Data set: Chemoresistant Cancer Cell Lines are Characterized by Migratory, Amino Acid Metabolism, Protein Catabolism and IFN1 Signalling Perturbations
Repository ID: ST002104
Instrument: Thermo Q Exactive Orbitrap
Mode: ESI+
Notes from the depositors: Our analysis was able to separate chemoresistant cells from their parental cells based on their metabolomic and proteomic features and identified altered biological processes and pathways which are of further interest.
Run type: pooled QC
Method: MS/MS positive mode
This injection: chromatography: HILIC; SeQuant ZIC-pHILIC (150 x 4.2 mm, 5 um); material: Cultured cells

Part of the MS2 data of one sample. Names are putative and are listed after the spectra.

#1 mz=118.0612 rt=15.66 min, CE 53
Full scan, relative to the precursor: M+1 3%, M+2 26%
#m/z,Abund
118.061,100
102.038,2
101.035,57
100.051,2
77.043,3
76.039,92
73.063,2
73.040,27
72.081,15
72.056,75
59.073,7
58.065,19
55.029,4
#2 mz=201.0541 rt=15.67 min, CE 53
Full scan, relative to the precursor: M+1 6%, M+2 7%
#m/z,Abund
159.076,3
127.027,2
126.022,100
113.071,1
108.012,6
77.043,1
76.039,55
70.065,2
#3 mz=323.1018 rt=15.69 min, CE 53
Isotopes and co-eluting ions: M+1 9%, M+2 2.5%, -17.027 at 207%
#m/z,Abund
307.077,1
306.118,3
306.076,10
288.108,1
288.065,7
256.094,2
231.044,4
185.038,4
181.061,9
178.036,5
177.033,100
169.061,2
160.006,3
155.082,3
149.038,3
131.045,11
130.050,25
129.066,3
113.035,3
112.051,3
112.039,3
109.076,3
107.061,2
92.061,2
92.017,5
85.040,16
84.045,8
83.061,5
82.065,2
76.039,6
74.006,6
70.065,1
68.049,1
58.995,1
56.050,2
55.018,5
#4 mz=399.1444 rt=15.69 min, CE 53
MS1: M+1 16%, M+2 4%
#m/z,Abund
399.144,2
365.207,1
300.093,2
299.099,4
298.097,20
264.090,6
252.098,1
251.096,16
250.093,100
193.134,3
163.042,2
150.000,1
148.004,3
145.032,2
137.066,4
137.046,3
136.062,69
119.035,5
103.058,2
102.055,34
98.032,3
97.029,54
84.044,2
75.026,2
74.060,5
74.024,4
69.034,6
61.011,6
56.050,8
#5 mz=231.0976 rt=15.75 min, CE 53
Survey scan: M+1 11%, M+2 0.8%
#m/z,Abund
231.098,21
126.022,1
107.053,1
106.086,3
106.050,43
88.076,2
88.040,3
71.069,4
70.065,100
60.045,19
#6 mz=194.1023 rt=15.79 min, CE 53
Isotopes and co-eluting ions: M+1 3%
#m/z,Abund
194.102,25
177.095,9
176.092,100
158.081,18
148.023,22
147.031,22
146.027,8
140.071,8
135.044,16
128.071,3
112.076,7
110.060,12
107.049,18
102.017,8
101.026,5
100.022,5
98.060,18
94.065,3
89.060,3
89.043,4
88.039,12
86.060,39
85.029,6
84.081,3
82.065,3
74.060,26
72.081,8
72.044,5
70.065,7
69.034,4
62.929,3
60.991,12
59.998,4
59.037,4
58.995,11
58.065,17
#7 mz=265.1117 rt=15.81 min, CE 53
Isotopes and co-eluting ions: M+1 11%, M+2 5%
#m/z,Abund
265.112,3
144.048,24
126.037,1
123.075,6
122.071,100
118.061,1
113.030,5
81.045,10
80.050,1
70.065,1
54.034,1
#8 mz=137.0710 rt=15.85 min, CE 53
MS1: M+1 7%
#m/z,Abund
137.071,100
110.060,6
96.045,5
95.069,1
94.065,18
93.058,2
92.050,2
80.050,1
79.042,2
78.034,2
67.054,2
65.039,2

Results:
1 (118.0612): Likely formula C3H7N3O2 ([M+H]+, ion C3H8N3O2+). Likely class: Carboxylic acids and derivatives.
Fragment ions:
118.061: precursor
101.035: C3H5N2O2+ loss of NH3
76.039: C2H6NO2+ loss of CH2N2
73.040: C2H5N2O+ loss of CH3NO
55.029: C2H3N2+ loss of CH5NO2
2 (201.0541): Formula only (level 4): C4H12N2O5S, [M+H]+.
Fragment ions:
126.022: C2H8NO3S+ loss of C2H5NO2
108.012: C2H6NO2S+ loss of C2H7NO3
76.039: C2H6NO2+ loss of C2H7NO3S
3 (323.1018): Ion formula C10H19N4O6S+; adduct and structure open. Likely class: Carboxylic acids and derivatives. (p = 0.95).
Fragment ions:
306.076: C10H16N3O6S+ loss of NH3
288.065: C10H14N3O5S+ loss of H2O + NH3
181.061: C8H9N2O3+ loss of C2H10N2O3S
177.033: C5H9N2O3S+ loss of C5H10N2O3
131.045: C4H7N2O3+ loss of C6H12N2O3S
130.050: C5H8NO3+ loss of C5H11N3O3S
92.017: C2H6NOS+
85.040: C3H5N2O+
84.045: C4H6NO+
83.061: C4H7N2+
76.039: C2H6NO2+
74.006: C2H4NS+
55.018: C3H3O+
4 (399.1444): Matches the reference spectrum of S-adenosyl-L-methionine. Formula C15H23N6O5S, ion [M]+, structure C[S+](CCC(N)C(=O)O)CC1OC(n2cnc3c(N)ncnc32)C(O)C1O. Class: 5-deoxyribonucleosides.
Fragment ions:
399.144: precursor
298.097: C11H16N5O3S+ loss of C4H7NO2
264.090: C10H18NO5S+ loss of C5H5N5
250.093: C10H12N5O3+ from *CC1OC(n2cnc3c(N)ncnc32)C(O)C1O
163.042: C6H11O3S+
145.032: C6H9O2S+
137.046: C5H5N4O+
136.062: C5H6N5+ protonated adenine
102.055: C4H8NO2+ from *CCC(N)C(=O)O
97.029: C5H5O2+
84.044: C4H6NO+
75.026: C3H7S+
74.060: C3H8NO+
74.024: C2H4NO2+
69.034: C4H5O+
61.011: C2H5S+
56.050: C3H6N+
5 (231.0976): Ion formula C9H15N2O5+; adduct and structure open. Likely class: Carboxylic acids and derivatives. (p = 0.98).
Ranked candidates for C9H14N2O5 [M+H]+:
0.47 H-Pro-Asp-OH, O=C(O)CC(NC(=O)C1CCCN1)C(=O)O
0.53 none of these
Fragment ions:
231.098: precursor
106.050: C3H8NO3+ loss of C6H7NO2
70.065: C4H8N+ loss of C5H7NO5
60.045: C2H6NO+ loss of C7H9NO4
6 (194.1023): Likely formula C7H15NO5 ([M+H]+, ion C7H16NO5+). Likely class: Organooxygen compounds. (p = 0.97).
Ranked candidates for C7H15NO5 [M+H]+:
0.06 N-Methylglucosamine, CNC(C=O)C(O)C(O)C(O)CO
0.04 RefChem:934833, CNC1C(O)OC(CO)C(O)C1O
0.90 none of these
Fragment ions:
194.102: precursor
176.092: C7H14NO4+ loss of H2O
158.081: C7H12NO3+ loss of 2 H2O
140.071: C7H10NO2+ loss of 3 H2O
112.076: C6H10NO+ loss of CH6O4
110.060: C6H8NO+ loss of CH8O4
98.060: C5H8NO+ loss of C2H8O4
88.039: C3H6NO2+ loss of C4H10O3
86.060: C4H8NO+ loss of C3H8O4
85.029: C4H5O2+ loss of C3H11NO3
74.060: C3H8NO+ loss of C4H8O4
72.081: C4H10N+ loss of C3H6O5
72.044: C3H6NO+ loss of C4H10O4
70.065: C4H8N+ loss of C3H8O5
58.065: C3H8N+ loss of C4H8O5
7 (265.1117): Putatively Thiamine (C12H17N4OS, [M]+): c1(C)ncc(C[n+]2csc(CCO)c2C)c(=N)[nH]1. Belongs to Organoheterocyclic compounds / Diazines.
Fragment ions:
265.112: precursor
144.048: C6H10NOS+ loss of C6H7N3
126.037: C6H8NS+ loss of C6H9N3O
122.071: C6H8N3+ from *Cc1cnc(C)[nH]c1=N
81.045: C4H5N2+ loss of C8H12N2OS
80.050: C5H6N+ loss of C7H11N3OS
54.034: C3H4N+
8 (137.0710): Level 2: 1-Methylnicotinamide | C7H9N2O | [M]+ | C[n+]1cccc(C(N)=O)c1. Compound class: Organoheterocyclic compounds > Pyridines and derivatives.
Fragment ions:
137.071: precursor
110.060: C6H8NO+ loss of HCN
96.045: C5H6NO+ loss of C2H3N
94.065: C6H8N+ loss of HNCO
93.058: C6H7N+•
92.050: C6H6N+ loss of CH3NO
80.050: C5H6N+ loss of C2H3NO
78.034: C5H4N+ loss of C2H5NO
67.054: C5H7+ loss of C2H2N2O
65.039: C5H5+ loss of C2H4N2O
